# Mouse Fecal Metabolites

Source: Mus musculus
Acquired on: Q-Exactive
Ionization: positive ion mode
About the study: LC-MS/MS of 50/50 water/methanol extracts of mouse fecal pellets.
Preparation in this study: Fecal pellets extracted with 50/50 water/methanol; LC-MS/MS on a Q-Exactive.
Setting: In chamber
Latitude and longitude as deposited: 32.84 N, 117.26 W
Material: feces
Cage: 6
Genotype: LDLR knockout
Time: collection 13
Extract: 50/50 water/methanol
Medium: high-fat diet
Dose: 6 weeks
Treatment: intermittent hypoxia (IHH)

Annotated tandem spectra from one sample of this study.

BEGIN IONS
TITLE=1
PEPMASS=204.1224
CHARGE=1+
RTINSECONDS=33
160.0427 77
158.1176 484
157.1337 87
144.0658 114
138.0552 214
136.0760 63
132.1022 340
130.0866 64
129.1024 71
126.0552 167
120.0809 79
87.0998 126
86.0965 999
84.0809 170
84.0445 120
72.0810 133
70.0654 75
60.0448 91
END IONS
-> Composition C9H18NO4+; not identified further. Class: Carboxylic acids and derivatives.
Fragment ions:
  60.0448: C2H6NO+
  70.0654: C4H8N+
  72.0810: C4H10N+
  84.0445: C4H6NO+
  84.0809: C5H10N+
  86.0965: C5H12N+
  120.0809: C8H10N+
  126.0552: C6H8NO2+
  130.0866: C6H12NO2+
  132.1022: C6H14NO2+
  136.0760: C8H10NO+
  138.0552: C7H8NO2+
  144.0658: C6H10NO3+
  158.1176: C8H16NO2+

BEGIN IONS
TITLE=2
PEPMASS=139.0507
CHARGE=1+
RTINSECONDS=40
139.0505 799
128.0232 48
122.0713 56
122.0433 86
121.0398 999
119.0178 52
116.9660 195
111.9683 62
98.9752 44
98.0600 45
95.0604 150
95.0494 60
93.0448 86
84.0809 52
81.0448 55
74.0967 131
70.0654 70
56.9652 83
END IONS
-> Likely formula C6H6N2O2 ([M+H]+, ion C6H7N2O2+).
Fragment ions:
  81.0448: C4H5N2+
  93.0448: C5H5N2+
  95.0604: C5H7N2+
  121.0398: C6H5N2O+
  139.0505: C6H7N2O2+ (precursor)
Chance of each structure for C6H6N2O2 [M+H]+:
  2-aminonicotinic acid, Nc1ncccc1C(=O)O: 0.11
  Urocanic acid, O=C(O)C=Cc1cnc[nH]1: 0.06
  4-aminonicotinic acid, Nc1ccncc1C(=O)O: 0.04
  Nicoxamat, O=C(NO)c1cccnc1: 0.04
  none of these: 0.75

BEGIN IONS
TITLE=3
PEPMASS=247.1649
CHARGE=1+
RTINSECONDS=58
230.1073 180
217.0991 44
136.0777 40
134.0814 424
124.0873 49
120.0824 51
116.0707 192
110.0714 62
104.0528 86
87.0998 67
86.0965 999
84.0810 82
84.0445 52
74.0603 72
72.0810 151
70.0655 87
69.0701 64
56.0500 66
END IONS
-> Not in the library, but it fragments like Leu-Glu (CC(C)CC(N)C(=O)NC(CCC(=O)O)C(=O)O) offset by -13.9793 = +H2 -O. So [M+H]+ of C11H22N2O4. The link is tentative.
Fragment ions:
  69.0701: C5H9+
  70.0655: C4H8N+
  72.0810: C4H10N+
  84.0445: C4H6NO+
  84.0810: C5H10N+
  86.0965: C5H12N+
  116.0707: C5H10NO2+
  134.0814: C5H12NO3+

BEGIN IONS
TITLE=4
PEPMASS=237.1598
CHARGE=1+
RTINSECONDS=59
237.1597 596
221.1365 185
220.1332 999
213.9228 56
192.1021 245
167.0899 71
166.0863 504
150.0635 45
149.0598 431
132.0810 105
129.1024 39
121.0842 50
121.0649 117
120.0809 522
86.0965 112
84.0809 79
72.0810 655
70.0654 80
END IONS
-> Likely formula C13H20N2O2 ([M+H]+, ion C13H21N2O2+).
Fragment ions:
  70.0654: C4H8N+
  72.0810: C4H10N+
  84.0809: C5H10N+
  86.0965: C5H12N+
  120.0809: C8H10N+
  121.0649: C8H9O+
  132.0810: C9H10N+
  149.0598: C9H9O2+
  166.0863: C9H12NO2+
  192.1021: C11H14NO2+
  220.1332: C13H18NO2+
  237.1597: C13H21N2O2+ (precursor)
Chance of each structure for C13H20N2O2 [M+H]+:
  N-(4-aminobutyl)-3-(2-hydroxyphenyl)propanamide, NCCCCNC(=O)CCc1ccccc1O: 0.19
  N-(4-aminobutyl)-3-(4-hydroxyphenyl)propanimidic acid, NCCCCNC(=O)CCc1ccc(O)cc1: 0.18
  none of these: 0.63

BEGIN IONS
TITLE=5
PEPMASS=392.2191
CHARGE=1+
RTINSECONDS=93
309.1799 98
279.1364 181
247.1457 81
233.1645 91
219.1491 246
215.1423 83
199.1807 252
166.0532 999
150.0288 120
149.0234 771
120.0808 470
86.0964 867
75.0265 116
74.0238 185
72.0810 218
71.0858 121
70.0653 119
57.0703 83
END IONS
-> Likely formula C17H33N3O5S ([M+H]+, ion C17H34N3O5S+). Class: Polypeptides.
Fragment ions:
  57.0703: C4H9+
  70.0653: C4H8N+
  71.0858: C5H11+
  72.0810: C4H10N+
  74.0238: C2H4NO2+
  75.0265: C3H7S+
  86.0964: C5H12N+
  120.0808: C8H10N+
  149.0234: C8H5O3+
  166.0532: C5H12NO3S+
  199.1807: C11H23N2O+
  215.1423: C15H19O+
  233.1645: C14H21N2O+
  279.1364: C11H23N2O4S+
  309.1799: C16H25N2O4+

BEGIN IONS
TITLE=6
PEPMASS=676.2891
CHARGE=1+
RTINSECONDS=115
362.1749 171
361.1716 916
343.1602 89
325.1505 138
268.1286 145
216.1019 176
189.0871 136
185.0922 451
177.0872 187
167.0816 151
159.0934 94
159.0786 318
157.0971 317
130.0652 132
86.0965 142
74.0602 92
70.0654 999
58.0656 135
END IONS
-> Likely formula C30H41N7O11 ([M+H]+, ion C30H42N7O11+). Class: Polypeptides.
Fragment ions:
  58.0656: C3H8N+
  70.0654: C4H8N+
  74.0602: C3H8NO+
  86.0965: C5H12N+
  130.0652: C9H8N+
  157.0971: C7H13N2O2+
  159.0786: C9H9N3+•
  167.0816: C8H11N2O2+
  185.0922: C8H13N2O3+
  216.1019: C13H14NO2+

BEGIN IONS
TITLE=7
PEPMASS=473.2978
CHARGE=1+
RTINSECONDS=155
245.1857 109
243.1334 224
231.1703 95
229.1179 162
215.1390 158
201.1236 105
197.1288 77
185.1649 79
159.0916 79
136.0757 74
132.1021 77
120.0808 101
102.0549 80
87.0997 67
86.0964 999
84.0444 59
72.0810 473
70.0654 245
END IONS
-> Likely formula C22H40N4O7 ([M+H]+, ion C22H41N4O7+).
Fragment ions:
  70.0654: C4H8N+
  72.0810: C4H10N+
  84.0444: C4H6NO+
  86.0964: C5H12N+
  102.0549: C4H8NO2+
  120.0808: C8H10N+
  132.1021: C6H14NO2+
  136.0757: C8H10NO+
  159.0916: C10H11N2+
  185.1649: C10H21N2O+
  197.1288: C10H17N2O2+
  201.1236: C9H17N2O3+
  215.1390: C10H19N2O3+
  229.1179: C10H17N2O4+
  231.1703: C11H23N2O3+
  243.1334: C11H19N2O4+
  245.1857: C12H25N2O3+

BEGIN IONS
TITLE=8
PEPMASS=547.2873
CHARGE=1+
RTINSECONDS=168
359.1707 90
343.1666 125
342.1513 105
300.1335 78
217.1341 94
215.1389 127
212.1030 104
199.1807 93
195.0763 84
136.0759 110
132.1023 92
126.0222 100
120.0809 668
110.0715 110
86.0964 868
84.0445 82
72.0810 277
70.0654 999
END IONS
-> Likely formula C26H38N6O7 ([M+H]+, ion C26H39N6O7+). Class: Polypeptides.
Fragment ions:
  70.0654: C4H8N+
  72.0810: C4H10N+
  84.0445: C4H6NO+
  86.0964: C5H12N+
  110.0715: C5H8N3+
  120.0809: C8H10N+
  132.1023: C6H14NO2+
  136.0759: C8H10NO+
  195.0763: C9H11N2O3+
  199.1807: C11H23N2O+
  212.1030: C9H14N3O3+
  215.1389: C10H19N2O3+
  217.1341: C13H17N2O+
  300.1335: C16H18N3O3+
  342.1513: C23H20NO2+
  343.1666: C19H23N2O4+
  359.1707: C18H23N4O4+
